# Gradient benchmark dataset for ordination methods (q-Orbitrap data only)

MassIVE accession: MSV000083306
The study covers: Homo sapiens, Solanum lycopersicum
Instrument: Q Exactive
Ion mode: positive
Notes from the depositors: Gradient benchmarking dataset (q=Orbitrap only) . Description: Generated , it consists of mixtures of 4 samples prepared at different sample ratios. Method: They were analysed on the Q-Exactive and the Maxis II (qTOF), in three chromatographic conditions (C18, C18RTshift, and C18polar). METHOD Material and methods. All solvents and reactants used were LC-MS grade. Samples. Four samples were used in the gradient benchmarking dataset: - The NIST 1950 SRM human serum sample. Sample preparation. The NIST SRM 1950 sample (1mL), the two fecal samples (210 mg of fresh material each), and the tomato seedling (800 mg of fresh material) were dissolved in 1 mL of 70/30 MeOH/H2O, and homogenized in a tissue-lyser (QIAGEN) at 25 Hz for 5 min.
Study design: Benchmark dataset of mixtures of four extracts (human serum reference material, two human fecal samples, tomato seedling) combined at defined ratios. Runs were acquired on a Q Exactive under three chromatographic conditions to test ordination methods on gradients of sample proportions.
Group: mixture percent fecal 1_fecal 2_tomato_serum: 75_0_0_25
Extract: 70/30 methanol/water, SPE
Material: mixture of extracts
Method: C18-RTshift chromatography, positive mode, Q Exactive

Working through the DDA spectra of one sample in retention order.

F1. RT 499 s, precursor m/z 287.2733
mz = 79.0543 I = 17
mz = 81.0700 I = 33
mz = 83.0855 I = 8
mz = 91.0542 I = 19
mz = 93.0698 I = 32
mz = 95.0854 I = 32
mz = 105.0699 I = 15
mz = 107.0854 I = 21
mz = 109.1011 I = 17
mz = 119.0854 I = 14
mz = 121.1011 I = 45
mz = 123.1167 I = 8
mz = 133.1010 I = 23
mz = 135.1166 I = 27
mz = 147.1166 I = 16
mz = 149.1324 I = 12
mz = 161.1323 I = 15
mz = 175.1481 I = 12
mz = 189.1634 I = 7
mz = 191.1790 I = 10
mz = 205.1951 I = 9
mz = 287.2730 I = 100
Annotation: Composition C21H35+; not identified further.
Assigned peaks: 79.0543: C6H7+ | 81.0700: C6H9+ | 83.0855: C6H11+ | 91.0542: C7H7+ | 93.0698: C7H9+ | 95.0854: C7H11+ | 105.0699: C8H9+ | 107.0854: C8H11+ | 109.1011: C8H13+ | 119.0854: C9H11+ | 147.1166: C11H15+ | 149.1324: C11H17+ | 161.1323: C12H17+ | 175.1481: C13H19+ | 189.1634: C14H21+ (loss of C7H14) | 191.1790: C14H23+ (loss of C7H12) | 205.1951: C15H25+ (loss of C6H10) | 287.2730: precursor

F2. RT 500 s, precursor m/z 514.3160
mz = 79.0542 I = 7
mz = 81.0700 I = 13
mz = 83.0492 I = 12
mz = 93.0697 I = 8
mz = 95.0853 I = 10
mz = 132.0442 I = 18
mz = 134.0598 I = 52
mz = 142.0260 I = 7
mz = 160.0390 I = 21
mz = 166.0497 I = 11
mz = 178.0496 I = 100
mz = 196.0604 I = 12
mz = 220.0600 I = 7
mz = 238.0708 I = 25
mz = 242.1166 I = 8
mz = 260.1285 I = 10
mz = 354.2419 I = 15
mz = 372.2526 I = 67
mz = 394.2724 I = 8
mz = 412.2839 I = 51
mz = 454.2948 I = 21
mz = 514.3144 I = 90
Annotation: Composition C30H44NO6+; not identified further.
Assigned peaks: 79.0542: C6H7+ | 81.0700: C6H9+ | 83.0492: C5H7O+ | 93.0697: C7H9+ | 95.0853: C7H11+ | 132.0442: C8H6NO+ | 134.0598: C8H8NO+ | 160.0390: C9H6NO2+ | 166.0497: C8H8NO3+ | 178.0496: C9H8NO3+ | 196.0604: C9H10NO4+ | 220.0600: C11H10NO4+ | 238.0708: C11H12NO5+ | 242.1166: C15H16NO2+ | 260.1285: C15H18NO3+ | 354.2419: C23H32NO2+ | 372.2526: C23H34NO3+ | 394.2724: C26H36NO2+ | 412.2839: C26H38NO3+ | 454.2948: C28H40NO4+ (loss of C2H4O2) | 514.3144: precursor

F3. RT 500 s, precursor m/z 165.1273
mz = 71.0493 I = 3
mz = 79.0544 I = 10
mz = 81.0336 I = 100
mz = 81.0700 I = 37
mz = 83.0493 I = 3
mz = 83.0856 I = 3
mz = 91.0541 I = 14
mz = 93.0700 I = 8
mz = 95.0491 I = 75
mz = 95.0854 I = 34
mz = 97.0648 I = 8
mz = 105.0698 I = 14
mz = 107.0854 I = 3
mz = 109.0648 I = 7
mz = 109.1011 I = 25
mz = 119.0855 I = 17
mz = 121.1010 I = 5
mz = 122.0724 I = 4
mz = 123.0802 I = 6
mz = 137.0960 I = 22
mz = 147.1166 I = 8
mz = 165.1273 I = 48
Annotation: Composition C11H17O+; not identified further.
Assigned peaks: 79.0544: C6H7+ (loss of C5H10O) | 81.0336: C5H5O+ (loss of C6H12) | 81.0700: C6H9+ (loss of C5H8O) | 91.0541: C7H7+ (loss of C4H10O) | 93.0700: C7H9+ (loss of C4H8O) | 95.0491: C6H7O+ (loss of C5H10) | 95.0854: C7H11+ (loss of C4H6O) | 97.0648: C6H9O+ (loss of C5H8) | 105.0698: C8H9+ (loss of C3H8O) | 109.0648: C7H9O+ (loss of C4H8) | 109.1011: C8H13+ (loss of C3H4O) | 119.0855: C9H11+ (loss of C2H6O) | 123.0802: C8H11O+ (loss of C3H6) | 137.0960: C9H13O+ (loss of C2H4) | 147.1166: C11H15+ (loss of H2O) | 165.1273: precursor

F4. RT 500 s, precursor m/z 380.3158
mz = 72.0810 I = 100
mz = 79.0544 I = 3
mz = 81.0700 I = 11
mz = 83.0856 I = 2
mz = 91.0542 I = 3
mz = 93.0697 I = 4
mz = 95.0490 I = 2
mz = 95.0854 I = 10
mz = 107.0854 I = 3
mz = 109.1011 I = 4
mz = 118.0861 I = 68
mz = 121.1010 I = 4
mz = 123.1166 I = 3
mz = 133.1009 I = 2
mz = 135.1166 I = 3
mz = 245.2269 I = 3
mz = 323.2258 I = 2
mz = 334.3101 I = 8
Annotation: Likely formula C23H41NO3 ([M+H]+, ion C23H42NO3+). Likely class: Carboxylic acids and derivatives.
Assigned peaks: 72.0810: C4H10N+ | 81.0700: C6H9+ | 95.0854: C7H11+ | 118.0861: C5H12NO2+ | 334.3101: C22H40NO+ (loss of CH2O2)

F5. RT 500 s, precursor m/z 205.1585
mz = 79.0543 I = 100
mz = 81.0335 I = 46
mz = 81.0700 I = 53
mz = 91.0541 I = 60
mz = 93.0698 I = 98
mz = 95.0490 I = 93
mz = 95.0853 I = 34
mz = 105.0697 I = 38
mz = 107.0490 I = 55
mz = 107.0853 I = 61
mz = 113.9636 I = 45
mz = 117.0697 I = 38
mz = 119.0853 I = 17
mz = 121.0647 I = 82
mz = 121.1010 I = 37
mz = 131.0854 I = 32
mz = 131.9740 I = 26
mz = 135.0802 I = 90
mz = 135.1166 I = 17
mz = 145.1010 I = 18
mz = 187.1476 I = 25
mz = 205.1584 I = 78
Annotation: Composition C14H21O+; not identified further.
Assigned peaks: 79.0543: C6H7+ | 81.0335: C5H5O+ | 81.0700: C6H9+ | 91.0541: C7H7+ | 93.0698: C7H9+ | 95.0490: C6H7O+ | 95.0853: C7H11+ | 105.0697: C8H9+ | 107.0490: C7H7O+ (loss of C7H14) | 107.0853: C8H11+ (loss of C6H10O) | 117.0697: C9H9+ (loss of C5H12O) | 119.0853: C9H11+ (loss of C5H10O) | 121.0647: C8H9O+ (loss of C6H12) | 131.0854: C10H11+ (loss of C4H10O) | 135.0802: C9H11O+ (loss of C5H10) | 145.1010: C11H13+ (loss of C3H8O) | 187.1476: C14H19+ (loss of H2O) | 205.1584: precursor

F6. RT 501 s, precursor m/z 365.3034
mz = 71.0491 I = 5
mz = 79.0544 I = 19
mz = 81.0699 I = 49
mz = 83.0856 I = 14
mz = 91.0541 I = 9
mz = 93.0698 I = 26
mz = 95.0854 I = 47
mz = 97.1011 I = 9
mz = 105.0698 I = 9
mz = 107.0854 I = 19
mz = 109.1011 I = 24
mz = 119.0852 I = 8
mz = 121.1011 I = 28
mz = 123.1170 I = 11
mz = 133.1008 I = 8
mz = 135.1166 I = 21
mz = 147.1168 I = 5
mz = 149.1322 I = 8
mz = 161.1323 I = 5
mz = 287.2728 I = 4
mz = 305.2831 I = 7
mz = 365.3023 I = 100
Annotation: Unassigned.

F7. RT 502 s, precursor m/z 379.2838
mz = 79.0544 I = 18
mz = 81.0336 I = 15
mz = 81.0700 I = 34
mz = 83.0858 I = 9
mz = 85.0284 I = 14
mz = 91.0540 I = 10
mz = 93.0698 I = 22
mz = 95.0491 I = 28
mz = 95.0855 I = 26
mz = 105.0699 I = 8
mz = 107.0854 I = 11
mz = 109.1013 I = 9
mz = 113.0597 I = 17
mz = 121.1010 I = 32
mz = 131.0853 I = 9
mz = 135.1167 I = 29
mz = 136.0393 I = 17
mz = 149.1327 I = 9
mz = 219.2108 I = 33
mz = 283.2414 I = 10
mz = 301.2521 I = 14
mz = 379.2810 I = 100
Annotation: No confident match or formula.

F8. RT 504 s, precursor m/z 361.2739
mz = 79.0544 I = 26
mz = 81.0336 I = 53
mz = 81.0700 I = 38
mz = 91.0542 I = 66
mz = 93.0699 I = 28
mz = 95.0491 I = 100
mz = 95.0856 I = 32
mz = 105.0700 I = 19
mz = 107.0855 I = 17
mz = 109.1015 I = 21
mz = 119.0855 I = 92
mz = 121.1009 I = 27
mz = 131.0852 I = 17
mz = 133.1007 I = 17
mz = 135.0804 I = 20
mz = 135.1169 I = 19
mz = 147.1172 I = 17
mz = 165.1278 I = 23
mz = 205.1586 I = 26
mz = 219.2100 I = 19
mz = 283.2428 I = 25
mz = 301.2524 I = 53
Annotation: Composition C23H37O3+; not identified further.
Assigned peaks: 79.0544: C6H7+ | 81.0336: C5H5O+ | 81.0700: C6H9+ | 91.0542: C7H7+ | 93.0699: C7H9+ | 95.0491: C6H7O+ | 95.0856: C7H11+ | 105.0700: C8H9+ | 107.0855: C8H11+ | 109.1015: C8H13+ | 119.0855: C9H11+ | 131.0852: C10H11+ | 135.0804: C9H11O+ | 147.1172: C11H15+ | 165.1278: C11H17O+ | 205.1586: C14H21O+ | 219.2100: C16H27+ | 301.2524: C21H33O+ (loss of C2H4O2)

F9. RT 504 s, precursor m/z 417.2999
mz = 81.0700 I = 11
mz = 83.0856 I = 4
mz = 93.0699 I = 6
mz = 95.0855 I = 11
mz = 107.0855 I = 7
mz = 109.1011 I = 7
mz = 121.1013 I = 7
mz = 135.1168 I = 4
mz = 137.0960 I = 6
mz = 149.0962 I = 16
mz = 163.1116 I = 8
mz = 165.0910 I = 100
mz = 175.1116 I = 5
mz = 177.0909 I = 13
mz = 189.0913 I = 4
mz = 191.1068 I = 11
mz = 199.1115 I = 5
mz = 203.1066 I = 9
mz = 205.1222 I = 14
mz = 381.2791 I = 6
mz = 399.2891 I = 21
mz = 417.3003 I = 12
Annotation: Composition C26H41O4+; not identified further. Likely class: Prenol lipids.
Assigned peaks: 81.0700: C6H9+ | 83.0856: C6H11+ | 93.0699: C7H9+ | 95.0855: C7H11+ | 107.0855: C8H11+ | 109.1011: C8H13+ | 137.0960: C9H13O+ | 149.0962: C10H13O+ | 163.1116: C11H15O+ | 165.0910: C10H13O2+ | 175.1116: C12H15O+ | 177.0909: C11H13O2+ | 189.0913: C12H13O2+ | 191.1068: C12H15O2+ | 199.1115: C14H15O+ | 203.1066: C13H15O2+ | 205.1222: C13H17O2+ | 381.2791: C26H37O2+ (loss of 2 H2O) | 399.2891: C26H39O3+ (loss of H2O) | 417.3003: precursor

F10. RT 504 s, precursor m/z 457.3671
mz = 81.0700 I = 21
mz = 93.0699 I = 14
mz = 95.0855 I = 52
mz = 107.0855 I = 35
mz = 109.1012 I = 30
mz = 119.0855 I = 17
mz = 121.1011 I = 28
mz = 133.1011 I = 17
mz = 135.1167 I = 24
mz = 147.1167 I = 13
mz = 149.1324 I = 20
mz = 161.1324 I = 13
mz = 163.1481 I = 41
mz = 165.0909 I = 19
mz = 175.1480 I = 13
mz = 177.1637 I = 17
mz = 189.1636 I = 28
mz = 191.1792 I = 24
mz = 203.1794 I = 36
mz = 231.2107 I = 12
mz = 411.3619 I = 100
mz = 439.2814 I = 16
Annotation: Likely formula C30H48O3 ([M+H]+, ion C30H49O3+). Likely class: Prenol lipids.
Structure candidates for C30H48O3 [M+H]+, most likely first: Oleanolic acid, CC1(C)CCC2(C(=O)O)CCC3(C)C(=CCC4C5(C)CCC(O)C(C)(C)C5CCC43C)C2C1 0.30 | Ursolic acid, CC1CCC2(C(=O)O)CCC3(C)C(=CCC4C5(C)CCC(O)C(C)(C)C5CCC43C)C2C1C 0.15 | CC(C)=C1CCC2(C(=O)O)CCC3(C)C(CCC4C5(C)CCC(O)C(C)(C)C5CCC43C)C12 0.08 | 28-oxoallobetulin, CC1(C)CCC23CCC4(C)C(CCC5C6(C)CCC(O)C(C)(C)C6CCC54C)C2C1OC3=O 0.04 | Maprounic acid, CC1(C)CCC2(C(=O)O)CC=C3C(C)(CCC4C3(C)CCC3C(C)(C)C(O)CCC43C)C2C1 0.03 | not listed 0.40
Assigned peaks: 81.0700: C6H9+ | 93.0699: C7H9+ | 95.0855: C7H11+ | 107.0855: C8H11+ | 109.1012: C8H13+ | 119.0855: C9H11+ | 147.1167: C11H15+ | 149.1324: C11H17+ | 161.1324: C12H17+ | 163.1481: C12H19+ | 165.0909: C10H13O2+ | 175.1480: C13H19+ | 177.1637: C13H21+ | 189.1636: C14H21+ | 191.1792: C14H23+ | 203.1794: C15H23+ | 231.2107: C17H27+ | 411.3619: C29H47O+ (loss of CH2O2)

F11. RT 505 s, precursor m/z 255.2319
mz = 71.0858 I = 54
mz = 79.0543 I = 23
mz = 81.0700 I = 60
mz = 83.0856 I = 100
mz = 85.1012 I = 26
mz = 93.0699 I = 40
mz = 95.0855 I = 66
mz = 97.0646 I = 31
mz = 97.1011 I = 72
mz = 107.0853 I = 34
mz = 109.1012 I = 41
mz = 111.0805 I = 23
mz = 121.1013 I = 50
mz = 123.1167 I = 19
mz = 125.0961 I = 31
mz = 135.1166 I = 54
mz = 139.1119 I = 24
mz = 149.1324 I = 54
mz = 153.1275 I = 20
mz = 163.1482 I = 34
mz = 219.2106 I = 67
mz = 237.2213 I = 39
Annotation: Composition C16H31O2+; not identified further. Likely class: Fatty Acyls.
Assigned peaks: 71.0858: C5H11+ | 79.0543: C6H7+ | 81.0700: C6H9+ | 83.0856: C6H11+ | 85.1012: C6H13+ | 93.0699: C7H9+ | 95.0855: C7H11+ | 97.0646: C6H9O+ | 97.1011: C7H13+ | 107.0853: C8H11+ | 109.1012: C8H13+ | 111.0805: C7H11O+ | 125.0961: C8H13O+ | 139.1119: C9H15O+ | 153.1275: C10H17O+ | 219.2106: C16H27+ (loss of 2 H2O) | 237.2213: C16H29O+ (loss of H2O)

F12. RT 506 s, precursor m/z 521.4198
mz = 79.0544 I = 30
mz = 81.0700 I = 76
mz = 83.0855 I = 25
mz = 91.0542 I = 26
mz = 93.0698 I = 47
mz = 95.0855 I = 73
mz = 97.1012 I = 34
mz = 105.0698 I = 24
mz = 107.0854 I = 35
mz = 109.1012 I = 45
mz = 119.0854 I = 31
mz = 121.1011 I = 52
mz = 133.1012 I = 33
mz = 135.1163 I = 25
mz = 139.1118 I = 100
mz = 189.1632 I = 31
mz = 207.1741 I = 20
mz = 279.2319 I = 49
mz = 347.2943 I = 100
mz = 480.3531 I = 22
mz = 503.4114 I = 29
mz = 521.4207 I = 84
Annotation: Composition C32H57O5+; not identified further.
Assigned peaks: 79.0544: C6H7+ | 81.0700: C6H9+ | 83.0855: C6H11+ | 91.0542: C7H7+ | 93.0698: C7H9+ | 95.0855: C7H11+ | 97.1012: C7H13+ | 105.0698: C8H9+ | 107.0854: C8H11+ | 109.1012: C8H13+ | 119.0854: C9H11+ | 139.1118: C9H15O+ | 189.1632: C14H21+ | 207.1741: C14H23O+ | 279.2319: C18H31O2+ | 347.2943: C23H39O2+ | 521.4207: precursor
